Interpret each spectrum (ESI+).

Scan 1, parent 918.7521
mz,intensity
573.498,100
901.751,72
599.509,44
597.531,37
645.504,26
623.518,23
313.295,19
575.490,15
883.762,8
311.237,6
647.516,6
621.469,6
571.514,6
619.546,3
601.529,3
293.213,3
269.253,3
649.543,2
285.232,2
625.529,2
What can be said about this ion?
The ion is C59H100NO6+. Class: Glycerolipids. Confidence 0.96. Observed at 1587 s.
Peak formulas, by exact mass: 311.237: C22H31O+; 575.490: C36H65NO4+•; 901.751: C59H99NO5+•

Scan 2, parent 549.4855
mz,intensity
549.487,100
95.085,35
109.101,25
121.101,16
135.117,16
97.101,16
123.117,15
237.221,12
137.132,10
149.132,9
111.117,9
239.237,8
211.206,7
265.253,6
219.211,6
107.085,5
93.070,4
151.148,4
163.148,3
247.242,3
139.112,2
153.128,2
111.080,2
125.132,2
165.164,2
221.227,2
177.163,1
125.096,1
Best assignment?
The ion is C35H65O4+. Class: Glycerolipids. Confidence 0.99. Observed at 1624 s.
Peak formulas, by exact mass: 93.070: C7H9+; 95.085: C7H11+; 97.101: C7H13+; 107.085: C8H11+; 109.101: C8H13+; 111.080: C7H11O+; 111.117: C8H15+; 121.101: C9H13+; 123.117: C9H15+; 125.132: C9H17+; 135.117: C10H15+; 137.132: C10H17+; 139.112: C9H15O+; 149.132: C11H17+; 151.148: C11H19+; 153.128: C10H17O+; 163.148: C12H19+; 165.164: C12H21+; 177.163: C13H21+; 211.206: C14H27O+; 219.211: C16H27+; 221.227: C16H29+; 237.221: C16H29O+; 239.237: C16H31O+; 247.242: C18H31+; 265.253: C18H33O+; 549.487: precursor

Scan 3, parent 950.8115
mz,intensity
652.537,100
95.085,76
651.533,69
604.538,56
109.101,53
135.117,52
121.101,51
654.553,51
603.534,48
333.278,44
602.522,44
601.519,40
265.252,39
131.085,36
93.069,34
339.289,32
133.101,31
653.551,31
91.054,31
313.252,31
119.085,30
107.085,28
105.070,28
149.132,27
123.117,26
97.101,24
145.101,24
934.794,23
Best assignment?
triacylglycerol; TG 58:7; C61H104O6; [M+NH4]+. Observed at 1642 s.
Peak formulas, by exact mass: 91.054: C7H7+; 93.069: C7H9+; 95.085: C7H11+; 97.101: C7H13+; 105.070: C8H9+; 107.085: C8H11+; 109.101: C8H13+; 119.085: C9H11+; 121.101: C9H13+; 123.117: C9H15+; 131.085: C10H11+; 133.101: C10H13+; 135.117: C10H15+; 145.101: C11H13+; 149.132: C11H17+; 265.252: C18H33O+; 313.252: C22H33O+; 333.278: C22H37O2+; 339.289: C21H39O3+; 601.519: C39H69O4+; 603.534: C39H71O4+; 651.533: C43H71O4+; 653.551: C43H73O4+; 934.794: C61H106O6+•

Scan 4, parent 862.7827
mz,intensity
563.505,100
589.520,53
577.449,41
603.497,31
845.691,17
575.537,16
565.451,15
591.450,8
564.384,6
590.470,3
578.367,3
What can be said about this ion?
C54H104NO6+; most likely C54H100O6 as [M+NH4]+. No structure assigned. Class: Glycerolipids. Confidence 1.00. Observed at 1663 s.
Peak formulas, by exact mass: 563.505: C36H67O4+; 575.537: C38H71O3+; 589.520: C38H69O4+

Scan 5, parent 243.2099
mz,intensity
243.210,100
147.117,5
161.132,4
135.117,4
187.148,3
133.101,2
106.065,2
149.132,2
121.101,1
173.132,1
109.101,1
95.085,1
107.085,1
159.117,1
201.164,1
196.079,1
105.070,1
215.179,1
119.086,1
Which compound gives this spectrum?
The ion is C18H27+. Confidence 1.00. Observed at 1749 s.
Peak formulas, by exact mass: 95.085: C7H11+ loss of C11H16; 105.070: C8H9+ loss of C10H18; 107.085: C8H11+ loss of C10H16; 109.101: C8H13+ loss of C10H14; 119.086: C9H11+ loss of C9H16; 121.101: C9H13+ loss of C9H14; 133.101: C10H13+ loss of C8H14; 135.117: C10H15+ loss of C8H12; 147.117: C11H15+ loss of C7H12; 149.132: C11H17+ loss of C7H10; 159.117: C12H15+ loss of C6H12; 161.132: C12H17+ loss of C6H10; 173.132: C13H17+ loss of C5H10; 187.148: C14H19+ loss of C4H8; 201.164: C15H21+ loss of C3H6; 215.179: C16H23+ loss of C2H4; 243.210: precursor

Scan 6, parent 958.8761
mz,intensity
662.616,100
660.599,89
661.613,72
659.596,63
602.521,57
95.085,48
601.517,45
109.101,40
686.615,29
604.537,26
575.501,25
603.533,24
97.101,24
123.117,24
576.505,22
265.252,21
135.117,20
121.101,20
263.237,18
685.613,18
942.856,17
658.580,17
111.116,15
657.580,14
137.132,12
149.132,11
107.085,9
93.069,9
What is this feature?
Level 3: TG 58:3 | C61H112O6 | [M+NH4]+. Observed at 1755 s.
Peak formulas, by exact mass: 93.069: C7H9+; 95.085: C7H11+; 97.101: C7H13+; 107.085: C8H11+; 109.101: C8H13+; 111.116: C8H15+; 121.101: C9H13+; 123.117: C9H15+; 135.117: C10H15+; 137.132: C10H17+; 149.132: C11H17+; 263.237: C18H31O+; 265.252: C18H33O+; 575.501: C37H67O4+; 601.517: C39H69O4+; 603.533: C39H71O4+; 657.580: C43H77O4+; 659.596: C43H79O4+; 661.613: C43H81O4+; 685.613: C45H81O4+; 942.856: C61H114O6+•

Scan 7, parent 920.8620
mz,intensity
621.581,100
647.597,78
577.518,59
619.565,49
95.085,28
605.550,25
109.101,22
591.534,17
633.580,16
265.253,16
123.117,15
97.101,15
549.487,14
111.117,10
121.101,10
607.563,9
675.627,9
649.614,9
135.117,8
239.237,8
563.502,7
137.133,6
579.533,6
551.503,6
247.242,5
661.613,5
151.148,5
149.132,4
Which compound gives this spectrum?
[M+NH4]+ of TG 55:1, C58H110O6 (rule-based lipid annotation). Sum composition; the individual chains are not resolved. Observed at 1779 s.
Peak formulas, by exact mass: 95.085: C7H11+; 97.101: C7H13+; 109.101: C8H13+; 111.117: C8H15+; 121.101: C9H13+; 123.117: C9H15+; 135.117: C10H15+; 137.133: C10H17+; 149.132: C11H17+; 151.148: C11H19+; 239.237: C16H31O+; 247.242: C18H31+; 265.253: C18H33O+; 549.487: C35H65O4+; 551.503: C35H67O4+; 563.502: C36H67O4+; 577.518: C37H69O4+; 579.533: C37H71O4+; 591.534: C38H71O4+; 605.550: C39H73O4+; 607.563: C39H75O4+; 619.565: C40H75O4+; 621.581: C40H77O4+; 633.580: C41H77O4+; 647.597: C42H79O4+; 649.614: C42H81O4+; 661.613: C43H81O4+; 675.627: C44H83O4+

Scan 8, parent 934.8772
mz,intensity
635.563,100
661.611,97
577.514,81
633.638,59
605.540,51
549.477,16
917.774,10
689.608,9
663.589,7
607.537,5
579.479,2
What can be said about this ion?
The ion is C59H116NO6+. Class: Glycerolipids. Confidence 1.00. Observed at 1802 s.
Peak formulas, by exact mass: 605.540: C38H71NO4+•; 635.563: C40H75O5+; 661.611: C43H81O4+; 663.589: C42H79O5+

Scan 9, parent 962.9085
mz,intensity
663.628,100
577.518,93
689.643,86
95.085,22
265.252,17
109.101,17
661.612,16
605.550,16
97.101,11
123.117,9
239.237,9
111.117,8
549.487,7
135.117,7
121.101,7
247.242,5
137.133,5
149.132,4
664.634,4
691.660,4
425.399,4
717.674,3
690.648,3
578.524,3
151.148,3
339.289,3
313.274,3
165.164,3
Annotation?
Lipid: TG 58:1 (C61H116O6, [M+NH4]+). Sum composition; the individual chains are not resolved. Observed at 1857 s.
Peak formulas, by exact mass: 95.085: C7H11+; 97.101: C7H13+; 109.101: C8H13+; 111.117: C8H15+; 121.101: C9H13+; 123.117: C9H15+; 135.117: C10H15+; 137.133: C10H17+; 149.132: C11H17+; 239.237: C16H31O+; 247.242: C18H31+; 265.252: C18H33O+; 549.487: C35H65O4+; 577.518: C37H69O4+; 605.550: C39H73O4+; 661.612: C43H81O4+; 663.628: C43H83O4+; 689.643: C45H85O4+

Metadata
Species: Homo sapiens
Sample: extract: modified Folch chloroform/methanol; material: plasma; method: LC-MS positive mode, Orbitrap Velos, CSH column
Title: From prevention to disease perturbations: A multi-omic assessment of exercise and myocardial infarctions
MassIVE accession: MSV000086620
